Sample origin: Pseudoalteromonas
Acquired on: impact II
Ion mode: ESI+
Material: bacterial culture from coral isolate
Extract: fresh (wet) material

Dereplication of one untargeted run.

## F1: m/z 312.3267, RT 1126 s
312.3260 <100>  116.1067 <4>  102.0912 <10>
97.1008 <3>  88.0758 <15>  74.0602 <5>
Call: C20H42NO+; most likely C20H41NO as [M+H]+. No structure assigned. Class: Fatty Acyls.
Possible structures for C20H41NO [M+H]+ (probability): Icosanamide, CCCCCCCCCCCCCCCCCCCC(N)=O (0.50); 3,7,11,15-tetramethylhexadecanamide, CC(C)CCCC(C)CCCC(C)CCCC(C)CC(N)=O (0.04); none of these (0.46)
Fragment ions: m/z 312.3260 C20H42NO+ (precursor); m/z 116.1067 C6H14NO+; m/z 102.0912 C5H12NO+; m/z 97.1008 C7H13+; m/z 88.0758 C4H10NO+; m/z 74.0602 C3H8NO+

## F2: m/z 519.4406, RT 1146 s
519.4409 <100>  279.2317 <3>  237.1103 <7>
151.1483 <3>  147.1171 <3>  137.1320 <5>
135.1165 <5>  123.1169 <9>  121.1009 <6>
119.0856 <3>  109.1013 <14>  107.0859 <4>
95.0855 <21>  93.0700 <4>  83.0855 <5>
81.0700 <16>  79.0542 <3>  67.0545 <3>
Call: Tentative composition C33H59O4+.
Fragment ions: m/z 519.4409 C33H59O4+ (precursor); m/z 279.2317 C18H31O2+; m/z 151.1483 C11H19+; m/z 147.1171 C11H15+; m/z 137.1320 C10H17+; m/z 135.1165 C10H15+; m/z 123.1169 C9H15+; m/z 121.1009 C9H13+; m/z 119.0856 C9H11+; m/z 109.1013 C8H13+; m/z 107.0859 C8H11+; m/z 95.0855 C7H11+; m/z 93.0700 C7H9+; m/z 83.0855 C6H11+; m/z 81.0700 C6H9+; m/z 79.0542 C6H7+; m/z 67.0545 C5H7+

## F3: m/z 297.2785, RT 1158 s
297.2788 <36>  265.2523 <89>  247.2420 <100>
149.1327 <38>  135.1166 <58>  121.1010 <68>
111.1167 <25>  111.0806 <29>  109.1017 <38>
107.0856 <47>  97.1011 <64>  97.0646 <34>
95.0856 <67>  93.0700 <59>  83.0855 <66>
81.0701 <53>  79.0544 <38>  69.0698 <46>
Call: Composition C19H37O2+; not identified further. Class: Fatty Acyls.
Fragment ions: m/z 297.2788 C19H37O2+ (precursor); m/z 265.2523 C18H33O+ loss of CH4O; m/z 247.2420 C18H31+ loss of CH6O2; m/z 149.1327 C11H17+; m/z 135.1166 C10H15+; m/z 121.1010 C9H13+; m/z 111.1167 C8H15+; m/z 111.0806 C7H11O+; m/z 109.1017 C8H13+; m/z 107.0856 C8H11+; m/z 97.1011 C7H13+; m/z 97.0646 C6H9O+; m/z 95.0856 C7H11+; m/z 93.0700 C7H9+; m/z 83.0855 C6H11+; m/z 81.0701 C6H9+; m/z 79.0544 C6H7+; m/z 69.0698 C5H9+

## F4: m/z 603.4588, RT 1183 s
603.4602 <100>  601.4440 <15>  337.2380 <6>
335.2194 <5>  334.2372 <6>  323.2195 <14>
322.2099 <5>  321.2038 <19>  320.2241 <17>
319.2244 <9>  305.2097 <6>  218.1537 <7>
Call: C35H64NaO6+; most likely C35H64O6 as [M+Na]+. No structure assigned.
Fragment ions: m/z 603.4602 C35H64NaO6+ (precursor); m/z 337.2380 C20H33O4+; m/z 335.2194 C18H32NaO4+; m/z 323.2195 C17H32NaO4+; m/z 321.2038 C17H30NaO4+; m/z 319.2244 C18H32NaO3+

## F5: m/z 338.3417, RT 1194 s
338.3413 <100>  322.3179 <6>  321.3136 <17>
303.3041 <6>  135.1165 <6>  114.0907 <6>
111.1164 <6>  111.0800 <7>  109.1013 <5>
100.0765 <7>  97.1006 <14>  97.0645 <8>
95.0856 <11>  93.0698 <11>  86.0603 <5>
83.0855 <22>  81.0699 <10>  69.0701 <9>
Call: [M+H]+ of FA 22:1 amide, C22H43NO.
Fragment ions: m/z 338.3413 C22H44NO+ (precursor); m/z 321.3136 C22H41O+ loss of NH3; m/z 303.3041 C22H39+ loss of H2O + NH3; m/z 135.1165 C10H15+; m/z 114.0907 C6H12NO+; m/z 111.1164 C8H15+; m/z 111.0800 C7H11O+; m/z 109.1013 C8H13+; m/z 100.0765 C5H10NO+; m/z 97.1006 C7H13+; m/z 97.0645 C6H9O+; m/z 95.0856 C7H11+; m/z 93.0698 C7H9+; m/z 86.0603 C4H8NO+; m/z 83.0855 C6H11+; m/z 81.0699 C6H9+; m/z 69.0701 C5H9+

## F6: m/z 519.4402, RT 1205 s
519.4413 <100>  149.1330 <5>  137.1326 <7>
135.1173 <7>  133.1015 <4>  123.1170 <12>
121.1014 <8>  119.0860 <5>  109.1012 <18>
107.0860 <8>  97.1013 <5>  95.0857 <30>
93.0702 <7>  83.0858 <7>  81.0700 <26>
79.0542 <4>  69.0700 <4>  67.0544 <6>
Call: The ion is best explained as C33H59O4+.
Fragment ions: m/z 519.4413 C33H59O4+ (precursor); m/z 149.1330 C11H17+; m/z 137.1326 C10H17+; m/z 135.1173 C10H15+; m/z 133.1015 C10H13+; m/z 123.1170 C9H15+; m/z 121.1014 C9H13+; m/z 119.0860 C9H11+; m/z 109.1012 C8H13+; m/z 107.0860 C8H11+; m/z 97.1013 C7H13+; m/z 95.0857 C7H11+; m/z 93.0702 C7H9+; m/z 83.0858 C6H11+; m/z 81.0700 C6H9+; m/z 79.0542 C6H7+; m/z 69.0700 C5H9+; m/z 67.0544 C5H7+

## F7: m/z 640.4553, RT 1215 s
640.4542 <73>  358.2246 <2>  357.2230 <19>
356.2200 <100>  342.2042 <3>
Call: No confident match or formula.

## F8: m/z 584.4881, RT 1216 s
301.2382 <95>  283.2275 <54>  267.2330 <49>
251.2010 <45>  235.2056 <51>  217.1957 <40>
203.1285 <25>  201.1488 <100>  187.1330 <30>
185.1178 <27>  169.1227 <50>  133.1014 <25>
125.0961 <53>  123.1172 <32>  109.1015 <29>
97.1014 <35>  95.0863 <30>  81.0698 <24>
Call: C34H66NO6+; most likely C34H62O6 as [M+NH4]+. No structure assigned.
Fragment ions: m/z 301.2382 C17H33O4+; m/z 283.2275 C17H31O3+; m/z 251.2010 C16H27O2+; m/z 235.2056 C16H27O+; m/z 217.1957 C16H25+; m/z 203.1285 C10H19O4+; m/z 201.1488 C11H21O3+; m/z 187.1330 C10H19O3+; m/z 185.1178 C10H17O3+; m/z 169.1227 C10H17O2+; m/z 133.1014 C10H13+; m/z 125.0961 C8H13O+; m/z 123.1172 C9H15+; m/z 109.1015 C8H13+; m/z 97.1014 C7H13+; m/z 95.0863 C7H11+; m/z 81.0698 C6H9+

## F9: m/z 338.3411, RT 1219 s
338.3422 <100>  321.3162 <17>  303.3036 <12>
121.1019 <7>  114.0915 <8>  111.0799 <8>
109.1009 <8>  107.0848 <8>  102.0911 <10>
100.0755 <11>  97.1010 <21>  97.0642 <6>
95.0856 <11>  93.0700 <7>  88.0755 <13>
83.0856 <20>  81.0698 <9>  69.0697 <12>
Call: [M+H]+ of C22H43NO. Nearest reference: FA 22:1 amide; the fit is partial. Class: fatty acid amide.
Fragment ions: m/z 338.3422 C22H44NO+ (precursor); m/z 321.3162 C22H41O+ loss of NH3; m/z 303.3036 C22H39+ loss of H2O + NH3; m/z 121.1019 C9H13+; m/z 114.0915 C6H12NO+; m/z 109.1009 C8H13+; m/z 107.0848 C8H11+; m/z 100.0755 C5H10NO+; m/z 97.1010 C7H13+; m/z 95.0856 C7H11+; m/z 93.0700 C7H9+; m/z 83.0856 C6H11+; m/z 81.0698 C6H9+; m/z 69.0697 C5H9+

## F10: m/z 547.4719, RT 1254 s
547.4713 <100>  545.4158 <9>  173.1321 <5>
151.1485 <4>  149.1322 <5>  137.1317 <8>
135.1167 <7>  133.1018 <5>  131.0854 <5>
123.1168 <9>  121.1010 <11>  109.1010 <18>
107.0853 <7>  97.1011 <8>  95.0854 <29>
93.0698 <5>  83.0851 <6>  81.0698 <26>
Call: Tentative composition C35H63O4+.
Fragment ions: m/z 547.4713 C35H63O4+ (precursor); m/z 173.1321 C13H17+; m/z 151.1485 C11H19+; m/z 149.1322 C11H17+; m/z 137.1317 C10H17+; m/z 135.1167 C10H15+; m/z 133.1018 C10H13+; m/z 131.0854 C10H11+; m/z 123.1168 C9H15+; m/z 121.1010 C9H13+; m/z 109.1010 C8H13+; m/z 107.0853 C8H11+; m/z 97.1011 C7H13+; m/z 95.0854 C7H11+; m/z 93.0698 C7H9+; m/z 83.0851 C6H11+; m/z 81.0698 C6H9+

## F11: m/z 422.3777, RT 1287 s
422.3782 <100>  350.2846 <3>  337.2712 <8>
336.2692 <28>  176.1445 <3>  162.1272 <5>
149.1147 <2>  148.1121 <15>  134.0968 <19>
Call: C30H48N+; most likely C30H47N as [M+H]+. No structure assigned. Class: Benzene and substituted derivatives.
Fragment ions: m/z 422.3782 C30H48N+ (precursor); m/z 350.2846 C25H36N+ loss of C5H12; m/z 336.2692 C24H34N+ loss of C6H14; m/z 162.1272 C11H16N+; m/z 148.1121 C10H14N+; m/z 134.0968 C9H12N+

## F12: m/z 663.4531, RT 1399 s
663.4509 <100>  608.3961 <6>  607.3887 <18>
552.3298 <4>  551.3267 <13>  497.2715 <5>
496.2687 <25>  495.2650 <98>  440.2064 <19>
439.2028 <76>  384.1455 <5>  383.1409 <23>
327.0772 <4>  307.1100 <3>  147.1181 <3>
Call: Neutral formula C42H63O4P ([M+H]+); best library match Tris(2,4-di-tert-butylphenyl)phosphate, SMILES CC(C)(C)c1ccc(OP(=O)(Oc2ccc(C(C)(C)C)cc2C(C)(C)C)Oc2ccc(C(C)(C)C)cc2C(C)(C)C)c(C(C)(C)C)c1. Isomers are not excluded. Compound class: Organic acids and derivatives > Organic phosphoric acids and derivatives.
Fragment ions: m/z 663.4509 C42H64O4P+ (precursor); m/z 607.3887 C38H56O4P+ loss of C4H8; m/z 551.3267 C34H48O4P+; m/z 495.2650 C30H40O4P+; m/z 439.2028 C26H32O4P+; m/z 383.1409 C22H24O4P+; m/z 327.0772 C18H16O4P+
